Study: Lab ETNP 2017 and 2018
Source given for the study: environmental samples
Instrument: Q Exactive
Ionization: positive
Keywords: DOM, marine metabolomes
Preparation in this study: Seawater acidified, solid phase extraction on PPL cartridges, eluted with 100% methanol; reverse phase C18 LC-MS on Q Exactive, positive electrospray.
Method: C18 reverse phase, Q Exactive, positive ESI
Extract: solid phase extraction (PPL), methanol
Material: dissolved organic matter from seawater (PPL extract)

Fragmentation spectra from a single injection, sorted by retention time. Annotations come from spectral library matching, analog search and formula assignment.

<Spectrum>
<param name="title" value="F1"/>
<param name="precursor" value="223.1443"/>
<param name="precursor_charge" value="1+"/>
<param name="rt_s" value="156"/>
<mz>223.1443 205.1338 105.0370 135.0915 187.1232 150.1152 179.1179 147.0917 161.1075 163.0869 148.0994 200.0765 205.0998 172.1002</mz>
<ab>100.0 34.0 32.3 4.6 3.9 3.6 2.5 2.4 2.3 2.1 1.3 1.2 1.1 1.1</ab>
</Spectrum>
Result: Ion formula C12H19N2O2+; adduct and structure open.
Annotated peaks: 135.0915: C8H11N2+ loss of C4H8O2 | 147.0917: C9H11N2+ loss of C3H8O2 | 150.1152: C9H14N2+• | 161.1075: C10H13N2+ loss of C2H6O2 | 163.0869: C9H11N2O+ loss of C3H8O | 179.1179: C10H15N2O+ loss of C2H4O | 187.1232: C12H15N2+ loss of 2 H2O | 205.1338: C12H17N2O+ loss of H2O | 223.1443: precursor

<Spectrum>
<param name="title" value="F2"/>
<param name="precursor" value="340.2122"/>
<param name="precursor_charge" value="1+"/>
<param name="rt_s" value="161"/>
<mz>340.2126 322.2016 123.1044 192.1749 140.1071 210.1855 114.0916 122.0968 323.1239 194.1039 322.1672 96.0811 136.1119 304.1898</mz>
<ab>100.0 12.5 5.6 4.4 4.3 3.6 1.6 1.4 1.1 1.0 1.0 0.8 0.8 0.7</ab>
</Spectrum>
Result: Ion formula probably C18H30NO5+.
Annotated peaks: 96.0811: C6H10N+ | 114.0916: C6H12NO+ | 122.0968: C8H12N+ | 136.1119: C9H14N+ | 140.1071: C8H14NO+ | 192.1749: C13H22N+ | 210.1855: C13H24NO+ | 304.1898: C18H26NO3+ loss of 2 H2O | 322.2016: C18H28NO4+ loss of H2O | 340.2126: precursor

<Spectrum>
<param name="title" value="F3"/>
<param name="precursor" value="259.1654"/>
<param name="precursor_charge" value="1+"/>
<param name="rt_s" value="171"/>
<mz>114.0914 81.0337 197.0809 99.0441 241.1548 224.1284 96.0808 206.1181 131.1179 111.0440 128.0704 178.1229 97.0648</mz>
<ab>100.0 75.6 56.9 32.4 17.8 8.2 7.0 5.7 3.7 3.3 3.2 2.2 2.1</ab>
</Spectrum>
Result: C12H23N2O4+; most likely C12H22N2O4 as [M+H]+. No structure assigned.
Annotated peaks: 81.0337: C5H5O+ | 96.0808: C6H10N+ | 99.0441: C5H7O2+ | 114.0914: C6H12NO+ | 206.1181: C12H16NO2+ loss of 2 H2O + NH3 | 224.1284: C12H18NO3+ loss of H2O + NH3 | 241.1548: C12H21N2O3+ loss of H2O

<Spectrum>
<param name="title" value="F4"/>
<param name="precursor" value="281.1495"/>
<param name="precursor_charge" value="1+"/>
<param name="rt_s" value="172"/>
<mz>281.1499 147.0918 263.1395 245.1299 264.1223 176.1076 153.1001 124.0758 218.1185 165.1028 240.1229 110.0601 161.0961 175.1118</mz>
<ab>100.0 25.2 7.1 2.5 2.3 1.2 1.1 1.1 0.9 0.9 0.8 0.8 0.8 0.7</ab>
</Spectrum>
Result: Ion formula probably C14H21N2O4+.
Annotated peaks: 124.0758: C7H10NO+ | 147.0918: C9H11N2+ | 176.1076: C11H14NO+ | 263.1395: C14H19N2O3+ loss of H2O | 264.1223: C14H18NO4+ loss of NH3 | 281.1499: precursor

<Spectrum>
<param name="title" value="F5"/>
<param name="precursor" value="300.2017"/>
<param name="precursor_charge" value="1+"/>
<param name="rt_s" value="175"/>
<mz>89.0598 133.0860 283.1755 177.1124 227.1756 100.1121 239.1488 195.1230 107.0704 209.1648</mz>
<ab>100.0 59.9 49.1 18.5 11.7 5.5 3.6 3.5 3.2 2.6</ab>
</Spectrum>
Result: [M+NH4]+ of C12H26O7: Hexaethylene glycol, OCCOCCOCCOCCOCCOCCO. Class: Organooxygen compounds.
Annotated peaks: 89.0598: C4H9O2+ | 133.0860: C6H13O3+ | 283.1755: C12H27O7+ loss of NH3
Candidates for C12H26O7 [M+NH4]+, with the chance of each: 0.94 Hexaethylene glycol, OCCOCCOCCOCCOCCOCCO | 0.06 something else

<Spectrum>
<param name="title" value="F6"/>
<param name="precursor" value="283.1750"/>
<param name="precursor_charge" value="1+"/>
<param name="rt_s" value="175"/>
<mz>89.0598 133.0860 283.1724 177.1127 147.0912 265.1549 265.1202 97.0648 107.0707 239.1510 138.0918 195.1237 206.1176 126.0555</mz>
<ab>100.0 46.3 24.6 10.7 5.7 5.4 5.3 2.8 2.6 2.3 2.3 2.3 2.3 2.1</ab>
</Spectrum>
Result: Level 3: C12H26O7 | [M+H]+ | Hexaethylene glycol or isomer | OCCOCCOCCOCCOCCOCCO. (Organooxygen compounds) Possibly an in-source product of F5.
Annotated peaks: 89.0598: C4H9O2+ | 133.0860: C6H13O3+ | 177.1127: C8H17O4+ | 195.1237: C8H19O5+ loss of C4H8O2 | 283.1724: precursor

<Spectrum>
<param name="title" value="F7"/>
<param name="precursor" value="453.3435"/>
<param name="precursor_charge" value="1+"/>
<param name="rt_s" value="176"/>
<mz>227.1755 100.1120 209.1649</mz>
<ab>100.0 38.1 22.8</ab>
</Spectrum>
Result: Ion formula C24H45N4O4+; adduct and structure open.
Annotated peaks: 100.1120: C6H14N+ | 209.1649: C12H21N2O+ | 227.1755: C12H23N2O2+

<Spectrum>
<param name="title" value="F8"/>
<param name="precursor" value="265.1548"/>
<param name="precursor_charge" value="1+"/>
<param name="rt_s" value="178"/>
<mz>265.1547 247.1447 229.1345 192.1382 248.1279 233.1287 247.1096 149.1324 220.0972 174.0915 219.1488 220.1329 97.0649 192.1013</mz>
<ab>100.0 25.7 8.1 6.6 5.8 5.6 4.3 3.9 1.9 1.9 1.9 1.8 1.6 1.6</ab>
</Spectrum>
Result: Ion formula C14H21N2O3+; adduct and structure open.
Annotated peaks: 97.0649: C6H9O+ | 149.1324: C11H17+ | 174.0915: C11H12NO+ loss of C3H9NO2 | 192.1013: C11H14NO2+ loss of C3H7NO | 192.1382: C12H18NO+ loss of C2H3NO2 | 219.1488: C13H19N2O+ loss of CH2O2 | 220.0972: C12H14NO3+ loss of C2H7N | 220.1329: C13H18NO2+ loss of CH3NO | 229.1345: C14H17N2O+ loss of 2 H2O | 233.1287: C13H17N2O2+ loss of CH4O | 247.1447: C14H19N2O2+ loss of H2O | 248.1279: C14H18NO3+ loss of NH3 | 265.1547: precursor
